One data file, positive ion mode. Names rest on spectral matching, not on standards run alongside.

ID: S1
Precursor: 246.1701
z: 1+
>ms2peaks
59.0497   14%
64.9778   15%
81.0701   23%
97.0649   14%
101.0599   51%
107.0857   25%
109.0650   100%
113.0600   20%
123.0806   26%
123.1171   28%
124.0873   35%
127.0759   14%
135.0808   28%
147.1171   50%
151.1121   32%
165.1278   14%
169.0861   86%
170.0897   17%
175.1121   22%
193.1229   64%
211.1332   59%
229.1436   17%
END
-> Composition C12H24NO4+; not identified further. Eluted at 3.6 min.
Assigned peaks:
- 59.0497: C3H7O+ (loss of C9H17NO3)
- 81.0701: C6H9+ (loss of C6H15NO4)
- 97.0649: C6H9O+ (loss of C6H15NO3)
- 101.0599: C5H9O2+ (loss of C7H15NO2)
- 107.0857: C8H11+ (loss of C4H13NO4)
- 109.0650: C7H9O+ (loss of C5H15NO3)
- 113.0600: C6H9O2+ (loss of C6H15NO2)
- 123.1171: C9H15+ (loss of C3H9NO4)
- 127.0759: C7H11O2+ (loss of C5H13NO2)
- 135.0808: C9H11O+ (loss of C3H13NO3)
- 147.1171: C11H15+ (loss of CH9NO4)
- 151.1121: C10H15O+ (loss of C2H9NO3)
- 165.1278: C11H17O+ (loss of CH7NO3)
- 169.0861: C9H13O3+ (loss of C3H11NO)
- 175.1121: C12H15O+ (loss of H9NO3)
- 193.1229: C12H17O2+ (loss of 2 H2O + NH3)
- 211.1332: C12H19O3+ (loss of H2O + NH3)
- 229.1436: C12H21O4+ (loss of NH3)

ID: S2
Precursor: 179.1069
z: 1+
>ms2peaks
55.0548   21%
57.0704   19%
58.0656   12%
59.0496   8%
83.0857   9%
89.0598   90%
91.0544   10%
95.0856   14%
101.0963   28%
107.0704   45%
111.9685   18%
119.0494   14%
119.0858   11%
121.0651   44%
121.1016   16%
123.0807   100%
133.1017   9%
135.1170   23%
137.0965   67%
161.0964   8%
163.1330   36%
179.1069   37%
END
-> Composition C11H15O2+; not identified further. Eluted at 3.9 min.
Assigned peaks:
- 55.0548: C4H7+ (loss of C7H8O2)
- 57.0704: C4H9+ (loss of C7H6O2)
- 59.0496: C3H7O+ (loss of C8H8O)
- 83.0857: C6H11+ (loss of C5H4O2)
- 91.0544: C7H7+ (loss of C4H8O2)
- 95.0856: C7H11+ (loss of C4H4O2)
- 119.0494: C8H7O+ (loss of C3H8O)
- 119.0858: C9H11+ (loss of C2H4O2)
- 121.0651: C8H9O+ (loss of C3H6O)
- 121.1016: C9H13+ (loss of C2H2O2)
- 133.1017: C10H13+ (loss of CH2O2)
- 135.1170: C10H15+ (loss of CO2)
- 137.0965: C9H13O+ (loss of C2H2O)
- 161.0964: C11H13O+ (loss of H2O)
- 179.1069: precursor

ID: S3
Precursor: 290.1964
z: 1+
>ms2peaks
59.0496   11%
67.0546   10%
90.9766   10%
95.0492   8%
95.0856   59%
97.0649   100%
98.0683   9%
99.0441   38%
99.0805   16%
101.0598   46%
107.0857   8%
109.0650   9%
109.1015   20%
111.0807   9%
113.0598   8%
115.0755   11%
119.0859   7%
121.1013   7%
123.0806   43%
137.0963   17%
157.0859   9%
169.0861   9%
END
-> C14H28NO5+; most likely C14H24O5 as [M+NH4]+. No structure assigned. Eluted at 4.2 min.
Assigned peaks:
- 59.0496: C3H7O+
- 67.0546: C5H7+
- 95.0492: C6H7O+ (loss of C8H21NO4)
- 95.0856: C7H11+ (loss of C7H17NO5)
- 97.0649: C6H9O+ (loss of C8H19NO4)
- 99.0441: C5H7O2+ (loss of C9H21NO3)
- 99.0805: C6H11O+ (loss of C8H17NO4)
- 101.0598: C5H9O2+ (loss of C9H19NO3)
- 107.0857: C8H11+ (loss of C6H17NO5)
- 109.0650: C7H9O+ (loss of C7H19NO4)
- 109.1015: C8H13+ (loss of C6H15NO5)
- 111.0807: C7H11O+ (loss of C7H17NO4)
- 113.0598: C6H9O2+ (loss of C8H19NO3)
- 115.0755: C6H11O2+ (loss of C8H17NO3)
- 119.0859: C9H11+ (loss of C5H17NO5)
- 121.1013: C9H13+ (loss of C5H15NO5)
- 137.0963: C9H13O+ (loss of C5H15NO4)
- 157.0859: C8H13O3+ (loss of C6H15NO2)

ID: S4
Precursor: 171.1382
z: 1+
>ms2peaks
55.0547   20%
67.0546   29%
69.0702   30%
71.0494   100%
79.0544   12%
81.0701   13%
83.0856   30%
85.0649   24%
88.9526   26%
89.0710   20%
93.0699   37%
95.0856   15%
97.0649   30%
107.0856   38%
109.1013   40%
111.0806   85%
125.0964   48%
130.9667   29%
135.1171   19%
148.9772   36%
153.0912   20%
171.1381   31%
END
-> Composition C10H19O2+; not identified further. Eluted at 3.2 min.
Assigned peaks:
- 55.0547: C4H7+ (loss of C6H12O2)
- 67.0546: C5H7+ (loss of C5H12O2)
- 69.0702: C5H9+ (loss of C5H10O2)
- 71.0494: C4H7O+ (loss of C6H12O)
- 79.0544: C6H7+ (loss of C4H12O2)
- 81.0701: C6H9+ (loss of C4H10O2)
- 83.0856: C6H11+ (loss of C4H8O2)
- 85.0649: C5H9O+ (loss of C5H10O)
- 93.0699: C7H9+ (loss of C3H10O2)
- 95.0856: C7H11+ (loss of C3H8O2)
- 97.0649: C6H9O+ (loss of C4H10O)
- 107.0856: C8H11+ (loss of C2H8O2)
- 109.1013: C8H13+ (loss of C2H6O2)
- 111.0806: C7H11O+ (loss of C3H8O)
- 125.0964: C8H13O+ (loss of C2H6O)
- 135.1171: C10H15+ (loss of 2 H2O)
- 171.1381: precursor

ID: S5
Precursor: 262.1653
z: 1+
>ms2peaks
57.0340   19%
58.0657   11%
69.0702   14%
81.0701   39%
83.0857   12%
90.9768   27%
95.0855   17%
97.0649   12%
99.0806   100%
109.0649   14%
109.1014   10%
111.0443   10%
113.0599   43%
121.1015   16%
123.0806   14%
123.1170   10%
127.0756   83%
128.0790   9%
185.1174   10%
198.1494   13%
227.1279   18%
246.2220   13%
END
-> Composition C12H24NO5+; not identified further. Eluted at 4.1 min.
Assigned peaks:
- 57.0340: C3H5O+
- 69.0702: C5H9+ (loss of C7H15NO5)
- 81.0701: C6H9+ (loss of C6H15NO5)
- 83.0857: C6H11+ (loss of C6H13NO5)
- 95.0855: C7H11+ (loss of C5H13NO5)
- 97.0649: C6H9O+ (loss of C6H15NO4)
- 99.0806: C6H11O+ (loss of C6H13NO4)
- 109.0649: C7H9O+ (loss of C5H15NO4)
- 109.1014: C8H13+ (loss of C4H11NO5)
- 111.0443: C6H7O2+ (loss of C6H17NO3)
- 113.0599: C6H9O2+ (loss of C6H15NO3)
- 121.1015: C9H13+ (loss of C3H11NO5)
- 123.1170: C9H15+ (loss of C3H9NO5)
- 127.0756: C7H11O2+ (loss of C5H13NO3)
- 185.1174: C10H17O3+ (loss of C2H7NO2)
- 198.1494: C11H20NO2+ (loss of CH2O2 + H2O)
- 227.1279: C12H19O4+ (loss of H2O + NH3)

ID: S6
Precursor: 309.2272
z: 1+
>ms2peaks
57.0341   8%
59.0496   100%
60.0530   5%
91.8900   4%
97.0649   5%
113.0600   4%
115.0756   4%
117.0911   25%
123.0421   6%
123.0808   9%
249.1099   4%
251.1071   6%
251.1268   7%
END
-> C15H32O6, [M+H]+: PPG (5) or an isomer (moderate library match). CC(O)COC(C)COC(C)COC(C)COC(C)CO. (Organic oxygen compounds / Organooxygen compounds). Eluted at 3.9 min.
Assigned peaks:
- 57.0341: C3H5O+
- 59.0496: C3H7O+
- 115.0756: C6H11O2+ (loss of C9H22O4)
- 117.0911: C6H13O2+ (loss of C9H20O4)

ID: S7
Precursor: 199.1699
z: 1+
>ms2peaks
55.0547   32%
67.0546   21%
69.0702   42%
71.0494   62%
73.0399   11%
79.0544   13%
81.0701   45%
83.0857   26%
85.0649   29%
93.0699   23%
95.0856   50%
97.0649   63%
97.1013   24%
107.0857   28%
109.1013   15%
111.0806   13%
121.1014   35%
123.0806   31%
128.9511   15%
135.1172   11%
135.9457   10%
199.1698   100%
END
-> Composition C12H23O2+; not identified further. Eluted at 4.0 min.
Assigned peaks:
- 55.0547: C4H7+ (loss of C8H16O2)
- 67.0546: C5H7+ (loss of C7H16O2)
- 69.0702: C5H9+ (loss of C7H14O2)
- 71.0494: C4H7O+ (loss of C8H16O)
- 79.0544: C6H7+ (loss of C6H16O2)
- 81.0701: C6H9+ (loss of C6H14O2)
- 83.0857: C6H11+ (loss of C6H12O2)
- 85.0649: C5H9O+ (loss of C7H14O)
- 93.0699: C7H9+ (loss of C5H14O2)
- 95.0856: C7H11+ (loss of C5H12O2)
- 97.0649: C6H9O+ (loss of C6H14O)
- 97.1013: C7H13+ (loss of C5H10O2)
- 107.0857: C8H11+ (loss of C4H12O2)
- 109.1013: C8H13+ (loss of C4H10O2)
- 111.0806: C7H11O+ (loss of C5H12O)
- 121.1014: C9H13+ (loss of C3H10O2)
- 135.1172: C10H15+ (loss of C2H8O2)
- 199.1698: precursor

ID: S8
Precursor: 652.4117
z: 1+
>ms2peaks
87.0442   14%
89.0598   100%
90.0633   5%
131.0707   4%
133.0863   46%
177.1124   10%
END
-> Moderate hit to HO-PEG14-OH, OCCOCCOCCOCCOCCOCCOCCOCCOCCOCCOCCOCCOCCOCCO; C28H58O15 as [M+NH4]+. The formula is firmer than the structure. Eluted at 3.6 min.
Assigned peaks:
- 87.0442: C4H7O2+
- 89.0598: C4H9O2+
- 131.0707: C6H11O3+
- 133.0863: C6H13O3+
- 177.1124: C8H17O4+

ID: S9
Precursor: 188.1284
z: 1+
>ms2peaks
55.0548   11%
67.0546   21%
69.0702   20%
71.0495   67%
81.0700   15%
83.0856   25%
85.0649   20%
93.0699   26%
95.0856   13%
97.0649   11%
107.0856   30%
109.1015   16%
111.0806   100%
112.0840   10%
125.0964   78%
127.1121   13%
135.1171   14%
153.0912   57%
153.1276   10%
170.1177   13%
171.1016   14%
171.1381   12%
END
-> C9H18NO3+; most likely C9H14O3 as [M+NH4]+. No structure assigned. Eluted at 3.4 min.
Assigned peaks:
- 55.0548: C4H7+ (loss of C5H11NO3)
- 67.0546: C5H7+ (loss of C4H11NO3)
- 69.0702: C5H9+ (loss of C4H9NO3)
- 71.0495: C4H7O+ (loss of C5H11NO2)
- 81.0700: C6H9+ (loss of C3H9NO3)
- 83.0856: C6H11+ (loss of C3H7NO3)
- 85.0649: C5H9O+ (loss of C4H9NO2)
- 93.0699: C7H9+ (loss of C2H9NO3)
- 95.0856: C7H11+ (loss of C2H7NO3)
- 97.0649: C6H9O+ (loss of C3H9NO2)
- 107.0856: C8H11+ (loss of CH7NO3)
- 109.1015: C8H13+ (loss of CH5NO3)
- 111.0806: C7H11O+ (loss of C2H7NO2)
- 125.0964: C8H13O+ (loss of CH5NO2)
- 127.1121: C8H15O+ (loss of CH3NO2)
- 153.0912: C9H13O2+ (loss of H2O + NH3)
- 170.1177: C9H16NO2+ (loss of H2O)
- 171.1016: C9H15O3+ (loss of NH3)

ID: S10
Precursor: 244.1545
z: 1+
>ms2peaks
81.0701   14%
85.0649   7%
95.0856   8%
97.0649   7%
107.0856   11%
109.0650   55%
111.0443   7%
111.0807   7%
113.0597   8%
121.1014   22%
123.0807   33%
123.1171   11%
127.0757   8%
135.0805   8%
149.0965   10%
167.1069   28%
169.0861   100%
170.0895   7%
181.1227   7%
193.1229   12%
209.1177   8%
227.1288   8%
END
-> Composition C12H22NO4+; not identified further. Eluted at 4.1 min.
Assigned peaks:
- 81.0701: C6H9+ (loss of C6H13NO4)
- 85.0649: C5H9O+ (loss of C7H13NO3)
- 95.0856: C7H11+ (loss of C5H11NO4)
- 97.0649: C6H9O+ (loss of C6H13NO3)
- 107.0856: C8H11+ (loss of C4H11NO4)
- 109.0650: C7H9O+ (loss of C5H13NO3)
- 111.0443: C6H7O2+ (loss of C6H15NO2)
- 111.0807: C7H11O+ (loss of C5H11NO3)
- 113.0597: C6H9O2+ (loss of C6H13NO2)
- 121.1014: C9H13+ (loss of C3H9NO4)
- 123.1171: C9H15+ (loss of C3H7NO4)
- 127.0757: C7H11O2+ (loss of C5H11NO2)
- 135.0805: C9H11O+ (loss of C3H11NO3)
- 149.0965: C10H13O+ (loss of C2H9NO3)
- 167.1069: C10H15O2+ (loss of C2H7NO2)
- 169.0861: C9H13O3+ (loss of C3H9NO)
- 181.1227: C11H17O2+ (loss of CH5NO2)
- 209.1177: C12H17O3+ (loss of H2O + NH3)
- 227.1288: C12H19O4+ (loss of NH3)

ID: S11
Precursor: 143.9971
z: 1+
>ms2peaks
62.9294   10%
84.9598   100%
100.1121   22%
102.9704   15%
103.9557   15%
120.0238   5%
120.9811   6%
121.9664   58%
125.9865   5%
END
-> Not annotated. Eluted at 3.0 min.

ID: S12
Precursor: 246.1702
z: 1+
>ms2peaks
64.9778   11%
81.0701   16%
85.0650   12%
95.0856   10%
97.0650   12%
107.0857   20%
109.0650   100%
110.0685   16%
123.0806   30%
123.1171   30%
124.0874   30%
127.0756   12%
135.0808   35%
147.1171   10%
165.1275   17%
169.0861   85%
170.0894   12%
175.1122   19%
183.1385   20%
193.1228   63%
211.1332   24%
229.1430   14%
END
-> Composition C12H24NO4+; not identified further. Eluted at 4.0 min.
Assigned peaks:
- 81.0701: C6H9+ (loss of C6H15NO4)
- 85.0650: C5H9O+ (loss of C7H15NO3)
- 95.0856: C7H11+ (loss of C5H13NO4)
- 97.0650: C6H9O+ (loss of C6H15NO3)
- 107.0857: C8H11+ (loss of C4H13NO4)
- 109.0650: C7H9O+ (loss of C5H15NO3)
- 123.1171: C9H15+ (loss of C3H9NO4)
- 127.0756: C7H11O2+ (loss of C5H13NO2)
- 135.0808: C9H11O+ (loss of C3H13NO3)
- 147.1171: C11H15+ (loss of CH9NO4)
- 165.1275: C11H17O+ (loss of CH7NO3)
- 169.0861: C9H13O3+ (loss of C3H11NO)
- 175.1122: C12H15O+ (loss of H9NO3)
- 183.1385: C11H19O2+ (loss of CH5NO2)
- 193.1228: C12H17O2+ (loss of 2 H2O + NH3)
- 211.1332: C12H19O3+ (loss of H2O + NH3)
- 229.1430: C12H21O4+ (loss of NH3)

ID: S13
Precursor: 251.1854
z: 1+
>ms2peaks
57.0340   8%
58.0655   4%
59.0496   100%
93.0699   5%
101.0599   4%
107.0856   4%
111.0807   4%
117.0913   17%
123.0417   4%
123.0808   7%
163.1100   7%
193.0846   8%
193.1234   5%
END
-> C12H27O5+; most likely C12H26O5 as [M+H]+. No structure assigned. Class: Organooxygen compounds. Eluted at 3.6 min.
Structure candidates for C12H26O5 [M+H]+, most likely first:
- Tetrapropylene glycol, CC(O)COC(C)COC(C)COC(C)CO, p=0.48
- CC(O)COCC(C)OC(C)COCC(C)O, p=0.05
- 1-[2-[2-(2-hydroxypropoxy)propoxy]propoxy]propan-2-ol, CC(O)COCC(C)OCC(C)OCC(C)O, p=0.04
- CC(O)COC(C)COCC(C)OCC(C)O, p=0.04
- other, p=0.39
Assigned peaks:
- 57.0340: C3H5O+ (loss of C9H22O4)
- 59.0496: C3H7O+ (loss of C9H20O4)
- 93.0699: C7H9+ (loss of C5H18O5)
- 101.0599: C5H9O2+ (loss of C7H18O3)
- 107.0856: C8H11+ (loss of C4H16O5)
- 111.0807: C7H11O+ (loss of C5H16O4)
- 117.0913: C6H13O2+ (loss of C6H14O3)

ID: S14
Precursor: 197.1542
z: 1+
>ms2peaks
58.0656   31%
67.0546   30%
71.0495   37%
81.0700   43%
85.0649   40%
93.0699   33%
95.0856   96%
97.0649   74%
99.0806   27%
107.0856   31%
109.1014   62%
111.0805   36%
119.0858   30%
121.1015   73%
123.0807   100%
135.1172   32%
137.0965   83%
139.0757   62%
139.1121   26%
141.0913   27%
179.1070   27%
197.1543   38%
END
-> Composition C12H21O2+; not identified further. Eluted at 4.2 min.
Assigned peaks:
- 67.0546: C5H7+ (loss of C7H14O2)
- 71.0495: C4H7O+ (loss of C8H14O)
- 81.0700: C6H9+ (loss of C6H12O2)
- 85.0649: C5H9O+ (loss of C7H12O)
- 93.0699: C7H9+ (loss of C5H12O2)
- 95.0856: C7H11+ (loss of C5H10O2)
- 97.0649: C6H9O+ (loss of C6H12O)
- 99.0806: C6H11O+ (loss of C6H10O)
- 107.0856: C8H11+ (loss of C4H10O2)
- 109.1014: C8H13+ (loss of C4H8O2)
- 111.0805: C7H11O+ (loss of C5H10O)
- 119.0858: C9H11+ (loss of C3H10O2)
- 121.1015: C9H13+ (loss of C3H8O2)
- 135.1172: C10H15+ (loss of C2H6O2)
- 137.0965: C9H13O+ (loss of C3H8O)
- 139.0757: C8H11O2+ (loss of C4H10)
- 139.1121: C9H15O+ (loss of C3H6O)
- 141.0913: C8H13O2+ (loss of C4H8)
- 197.1543: precursor

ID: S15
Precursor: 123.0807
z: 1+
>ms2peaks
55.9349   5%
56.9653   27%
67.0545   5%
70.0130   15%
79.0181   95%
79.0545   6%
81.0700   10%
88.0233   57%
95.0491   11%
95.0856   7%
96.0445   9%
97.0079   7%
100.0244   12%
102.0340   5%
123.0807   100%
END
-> C8H11O+; most likely C8H10O as [M+H]+. No structure assigned. Eluted at 1.4 min.
Assigned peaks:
- 67.0545: C5H7+ (loss of C3H4O)
- 79.0181: C5H3O+ (loss of C3H8)
- 79.0545: C6H7+ (loss of C2H4O)
- 81.0700: C6H9+ (loss of C2H2O)
- 95.0491: C6H7O+ (loss of C2H4)
- 95.0856: C7H11+ (loss of CO)

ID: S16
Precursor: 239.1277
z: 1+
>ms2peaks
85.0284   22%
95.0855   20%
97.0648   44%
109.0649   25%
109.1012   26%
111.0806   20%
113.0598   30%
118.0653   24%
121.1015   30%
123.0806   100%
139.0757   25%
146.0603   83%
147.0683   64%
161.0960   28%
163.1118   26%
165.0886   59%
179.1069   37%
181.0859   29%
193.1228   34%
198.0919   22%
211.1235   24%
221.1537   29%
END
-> Composition C13H19O4+; not identified further. Eluted at 3.8 min.
Assigned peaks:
- 85.0284: C4H5O2+ (loss of C9H14O2)
- 95.0855: C7H11+ (loss of C6H8O4)
- 97.0648: C6H9O+ (loss of C7H10O3)
- 109.0649: C7H9O+ (loss of C6H10O3)
- 109.1012: C8H13+ (loss of C5H6O4)
- 111.0806: C7H11O+ (loss of C6H8O3)
- 113.0598: C6H9O2+ (loss of C7H10O2)
- 121.1015: C9H13+ (loss of C4H6O4)
- 139.0757: C8H11O2+ (loss of C5H8O2)
- 161.0960: C11H13O+ (loss of C2H6O3)
- 163.1118: C11H15O+ (loss of C2H4O3)
- 179.1069: C11H15O2+ (loss of C2H4O2)
- 181.0859: C10H13O3+ (loss of C3H6O)
- 193.1228: C12H17O2+ (loss of CH2O2)

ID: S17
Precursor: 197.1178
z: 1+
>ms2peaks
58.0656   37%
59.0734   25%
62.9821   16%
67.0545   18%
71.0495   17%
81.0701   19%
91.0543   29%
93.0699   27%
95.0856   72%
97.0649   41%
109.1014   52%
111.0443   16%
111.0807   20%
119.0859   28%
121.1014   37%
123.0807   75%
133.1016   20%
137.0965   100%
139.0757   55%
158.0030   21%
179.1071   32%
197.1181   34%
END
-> Composition C11H17O3+; not identified further. Eluted at 3.6 min.
Assigned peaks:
- 67.0545: C5H7+ (loss of C6H10O3)
- 71.0495: C4H7O+ (loss of C7H10O2)
- 81.0701: C6H9+ (loss of C5H8O3)
- 91.0543: C7H7+ (loss of C4H10O3)
- 93.0699: C7H9+ (loss of C4H8O3)
- 95.0856: C7H11+ (loss of C4H6O3)
- 97.0649: C6H9O+ (loss of C5H8O2)
- 109.1014: C8H13+ (loss of C3H4O3)
- 111.0443: C6H7O2+ (loss of C5H10O)
- 111.0807: C7H11O+ (loss of C4H6O2)
- 119.0859: C9H11+ (loss of C2H6O3)
- 121.1014: C9H13+ (loss of C2H4O3)
- 133.1016: C10H13+ (loss of CH2O2 + H2O)
- 137.0965: C9H13O+ (loss of C2H4O2)
- 139.0757: C8H11O2+ (loss of C3H6O)
- 179.1071: C11H15O2+ (loss of H2O)
- 197.1181: precursor

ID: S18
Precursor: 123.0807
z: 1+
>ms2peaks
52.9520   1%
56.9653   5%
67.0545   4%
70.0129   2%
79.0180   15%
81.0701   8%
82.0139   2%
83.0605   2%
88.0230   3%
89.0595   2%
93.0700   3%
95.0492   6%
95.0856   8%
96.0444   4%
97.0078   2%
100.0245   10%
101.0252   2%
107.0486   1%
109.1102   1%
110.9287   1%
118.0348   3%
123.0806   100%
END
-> C8H11O+; most likely C8H10O as [M+H]+. No structure assigned. Eluted at 2.5 min.
Assigned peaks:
- 67.0545: C5H7+ (loss of C3H4O)
- 79.0180: C5H3O+ (loss of C3H8)
- 81.0701: C6H9+ (loss of C2H2O)
- 93.0700: C7H9+ (loss of CH2O)
- 95.0492: C6H7O+ (loss of C2H4)
- 95.0856: C7H11+ (loss of CO)
- 107.0486: C7H7O+ (loss of CH4)

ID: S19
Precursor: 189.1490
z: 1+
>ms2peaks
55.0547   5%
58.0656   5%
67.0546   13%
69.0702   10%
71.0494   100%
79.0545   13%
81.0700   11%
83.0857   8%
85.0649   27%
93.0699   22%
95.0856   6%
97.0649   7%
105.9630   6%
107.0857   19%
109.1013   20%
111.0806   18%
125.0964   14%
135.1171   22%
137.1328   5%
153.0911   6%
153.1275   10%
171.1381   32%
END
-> C10H21O3+; most likely C10H20O3 as [M+H]+. No structure assigned. Eluted at 3.1 min.
Structure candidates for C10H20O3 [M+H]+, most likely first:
- 10-Hydroxydecanoic acid, O=C(O)CCCCCCCCCO, p=0.06
- 2,6-Dimethyl-7-octene-2,3,6-triol, C=CC(C)(O)CCC(O)C(C)(C)O, p=0.04
- other, p=0.90
Assigned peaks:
- 55.0547: C4H7+ (loss of C6H14O3)
- 67.0546: C5H7+ (loss of C5H14O3)
- 69.0702: C5H9+ (loss of C5H12O3)
- 71.0494: C4H7O+ (loss of C6H14O2)
- 79.0545: C6H7+ (loss of C4H14O3)
- 81.0700: C6H9+ (loss of C4H12O3)
- 83.0857: C6H11+ (loss of C4H10O3)
- 85.0649: C5H9O+ (loss of C5H12O2)
- 93.0699: C7H9+ (loss of C3H12O3)
- 95.0856: C7H11+ (loss of C3H10O3)
- 97.0649: C6H9O+ (loss of C4H12O2)
- 107.0857: C8H11+ (loss of C2H10O3)
- 109.1013: C8H13+ (loss of C2H8O3)
- 111.0806: C7H11O+ (loss of C3H10O2)
- 125.0964: C8H13O+ (loss of C2H8O2)
- 135.1171: C10H15+ (loss of 3 H2O)
- 153.1275: C10H17O+ (loss of 2 H2O)
- 171.1381: C10H19O2+ (loss of H2O)

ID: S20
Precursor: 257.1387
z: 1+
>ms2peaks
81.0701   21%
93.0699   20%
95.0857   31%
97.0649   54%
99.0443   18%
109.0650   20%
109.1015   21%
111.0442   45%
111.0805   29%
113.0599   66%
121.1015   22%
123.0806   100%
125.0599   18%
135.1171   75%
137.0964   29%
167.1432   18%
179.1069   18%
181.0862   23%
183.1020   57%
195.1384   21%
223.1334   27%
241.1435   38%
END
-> Tentative composition C13H21O5+. Eluted at 3.9 min.
Assigned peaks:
- 81.0701: C6H9+ (loss of C7H12O5)
- 93.0699: C7H9+ (loss of C6H12O5)
- 95.0857: C7H11+ (loss of C6H10O5)
- 97.0649: C6H9O+ (loss of C7H12O4)
- 99.0443: C5H7O2+ (loss of C8H14O3)
- 109.0650: C7H9O+ (loss of C6H12O4)
- 109.1015: C8H13+ (loss of C5H8O5)
- 111.0442: C6H7O2+ (loss of C7H14O3)
- 111.0805: C7H11O+ (loss of C6H10O4)
- 113.0599: C6H9O2+ (loss of C7H12O3)
- 121.1015: C9H13+ (loss of C4H8O5)
- 125.0599: C7H9O2+ (loss of C6H12O3)
- 135.1171: C10H15+ (loss of C3H6O5)
- 137.0964: C9H13O+ (loss of C4H8O4)
- 167.1432: C11H19O+ (loss of C2H2O4)
- 179.1069: C11H15O2+ (loss of C2H6O3)
- 181.0862: C10H13O3+ (loss of C3H8O2)
- 183.1020: C10H15O3+ (loss of C3H6O2)
- 195.1384: C12H19O2+ (loss of CH2O3)

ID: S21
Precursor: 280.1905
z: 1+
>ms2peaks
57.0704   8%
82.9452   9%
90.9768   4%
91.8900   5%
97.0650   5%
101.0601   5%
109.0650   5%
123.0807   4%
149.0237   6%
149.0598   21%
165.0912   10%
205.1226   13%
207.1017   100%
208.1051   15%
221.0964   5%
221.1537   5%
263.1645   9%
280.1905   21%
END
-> Composition C16H26NO3+; not identified further. Eluted at 3.8 min.
Assigned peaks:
- 57.0704: C4H9+
- 97.0650: C6H9O+ (loss of C10H17NO2)
- 101.0601: C5H9O2+ (loss of C11H17NO)
- 109.0650: C7H9O+ (loss of C9H17NO2)
- 149.0237: C8H5O3+ (loss of C8H21N)
- 149.0598: C9H9O2+ (loss of C7H17NO)
- 165.0912: C10H13O2+ (loss of C6H13NO)
- 205.1226: C13H17O2+ (loss of C3H9NO)
- 207.1017: C12H15O3+ (loss of C4H11N)
- 221.1537: C14H21O2+ (loss of C2H5NO)
- 263.1645: C16H23O3+ (loss of NH3)
- 280.1905: precursor

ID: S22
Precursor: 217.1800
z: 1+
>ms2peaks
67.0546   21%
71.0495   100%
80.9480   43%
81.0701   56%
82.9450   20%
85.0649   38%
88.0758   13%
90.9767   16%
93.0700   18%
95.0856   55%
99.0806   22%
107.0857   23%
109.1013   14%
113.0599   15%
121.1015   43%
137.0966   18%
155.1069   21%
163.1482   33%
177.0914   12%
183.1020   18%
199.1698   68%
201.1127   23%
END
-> C12H25O3+; most likely C12H24O3 as [M+H]+. No structure assigned. Eluted at 3.9 min.
Assigned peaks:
- 67.0546: C5H7+ (loss of C7H18O3)
- 71.0495: C4H7O+ (loss of C8H18O2)
- 81.0701: C6H9+ (loss of C6H16O3)
- 85.0649: C5H9O+ (loss of C7H16O2)
- 93.0700: C7H9+ (loss of C5H16O3)
- 95.0856: C7H11+ (loss of C5H14O3)
- 99.0806: C6H11O+ (loss of C6H14O2)
- 107.0857: C8H11+ (loss of C4H14O3)
- 109.1013: C8H13+ (loss of C4H12O3)
- 113.0599: C6H9O2+ (loss of C6H16O)
- 121.1015: C9H13+ (loss of C3H12O3)
- 137.0966: C9H13O+ (loss of C3H12O2)
- 155.1069: C9H15O2+ (loss of C3H10O)
- 163.1482: C12H19+ (loss of 3 H2O)
- 199.1698: C12H23O2+ (loss of H2O)

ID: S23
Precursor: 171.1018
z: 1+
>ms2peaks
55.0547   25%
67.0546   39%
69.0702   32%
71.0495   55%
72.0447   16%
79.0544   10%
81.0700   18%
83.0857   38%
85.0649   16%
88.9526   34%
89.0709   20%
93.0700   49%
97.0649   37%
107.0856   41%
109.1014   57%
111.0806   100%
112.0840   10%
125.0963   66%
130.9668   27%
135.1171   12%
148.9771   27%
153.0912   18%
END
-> C9H15O3+; most likely C9H14O3 as [M+H]+. No structure assigned. Eluted at 3.4 min.
Assigned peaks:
- 55.0547: C4H7+ (loss of C5H8O3)
- 67.0546: C5H7+ (loss of C4H8O3)
- 69.0702: C5H9+ (loss of C4H6O3)
- 71.0495: C4H7O+ (loss of C5H8O2)
- 79.0544: C6H7+ (loss of C3H8O3)
- 81.0700: C6H9+ (loss of C3H6O3)
- 83.0857: C6H11+ (loss of C3H4O3)
- 85.0649: C5H9O+ (loss of C4H6O2)
- 93.0700: C7H9+ (loss of C2H6O3)
- 97.0649: C6H9O+ (loss of C3H6O2)
- 107.0856: C8H11+ (loss of CH2O2 + H2O)
- 109.1014: C8H13+ (loss of CH2O3)
- 111.0806: C7H11O+ (loss of C2H4O2)
- 125.0963: C8H13O+ (loss of CH2O2)
- 153.0912: C9H13O2+ (loss of H2O)

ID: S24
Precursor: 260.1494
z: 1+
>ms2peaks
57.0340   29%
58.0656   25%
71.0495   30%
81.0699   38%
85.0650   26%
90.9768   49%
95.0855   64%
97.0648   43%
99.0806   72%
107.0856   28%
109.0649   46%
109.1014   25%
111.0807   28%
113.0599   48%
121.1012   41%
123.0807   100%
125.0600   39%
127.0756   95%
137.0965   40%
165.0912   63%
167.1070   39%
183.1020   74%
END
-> Composition C12H22NO5+; not identified further. Eluted at 3.9 min.
Assigned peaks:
- 57.0340: C3H5O+
- 71.0495: C4H7O+ (loss of C8H15NO4)
- 81.0699: C6H9+ (loss of C6H13NO5)
- 85.0650: C5H9O+ (loss of C7H13NO4)
- 95.0855: C7H11+ (loss of C5H11NO5)
- 97.0648: C6H9O+ (loss of C6H13NO4)
- 99.0806: C6H11O+ (loss of C6H11NO4)
- 107.0856: C8H11+ (loss of C4H11NO5)
- 109.0649: C7H9O+ (loss of C5H13NO4)
- 109.1014: C8H13+ (loss of C4H9NO5)
- 111.0807: C7H11O+ (loss of C5H11NO4)
- 113.0599: C6H9O2+ (loss of C6H13NO3)
- 121.1012: C9H13+ (loss of C3H9NO5)
- 125.0600: C7H9O2+ (loss of C5H13NO3)
- 127.0756: C7H11O2+ (loss of C5H11NO3)
- 137.0965: C9H13O+ (loss of C3H9NO4)
- 165.0912: C10H13O2+ (loss of C2H9NO3)
- 167.1070: C10H15O2+ (loss of C2H7NO3)
- 183.1020: C10H15O3+ (loss of C2H7NO2)

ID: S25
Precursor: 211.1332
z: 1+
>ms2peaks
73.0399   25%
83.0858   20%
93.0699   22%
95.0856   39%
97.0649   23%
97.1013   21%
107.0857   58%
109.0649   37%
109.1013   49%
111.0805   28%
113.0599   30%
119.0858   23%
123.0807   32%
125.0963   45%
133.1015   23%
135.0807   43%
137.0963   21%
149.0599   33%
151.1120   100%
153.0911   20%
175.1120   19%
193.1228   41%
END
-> Composition C12H19O3+; not identified further. Eluted at 4.0 min.
Assigned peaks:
- 83.0858: C6H11+ (loss of C6H8O3)
- 93.0699: C7H9+ (loss of C5H10O3)
- 95.0856: C7H11+ (loss of C5H8O3)
- 97.0649: C6H9O+ (loss of C6H10O2)
- 97.1013: C7H13+ (loss of C5H6O3)
- 107.0857: C8H11+ (loss of C4H8O3)
- 109.0649: C7H9O+ (loss of C5H10O2)
- 109.1013: C8H13+ (loss of C4H6O3)
- 111.0805: C7H11O+ (loss of C5H8O2)
- 113.0599: C6H9O2+ (loss of C6H10O)
- 119.0858: C9H11+ (loss of C3H8O3)
- 125.0963: C8H13O+ (loss of C4H6O2)
- 133.1015: C10H13+ (loss of C2H6O3)
- 135.0807: C9H11O+ (loss of C3H8O2)
- 137.0963: C9H13O+ (loss of C3H6O2)
- 149.0599: C9H9O2+ (loss of C3H10O)
- 151.1120: C10H15O+ (loss of C2H4O2)
- 153.0911: C9H13O2+ (loss of C3H6O)
- 175.1120: C12H15O+ (loss of 2 H2O)
- 193.1228: C12H17O2+ (loss of H2O)

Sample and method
Acquired on: Q Exactive
Run type: blank
Title: Nicotine Feeding Response Metabolomics
Tags: nicotine, untargetted metabolomics
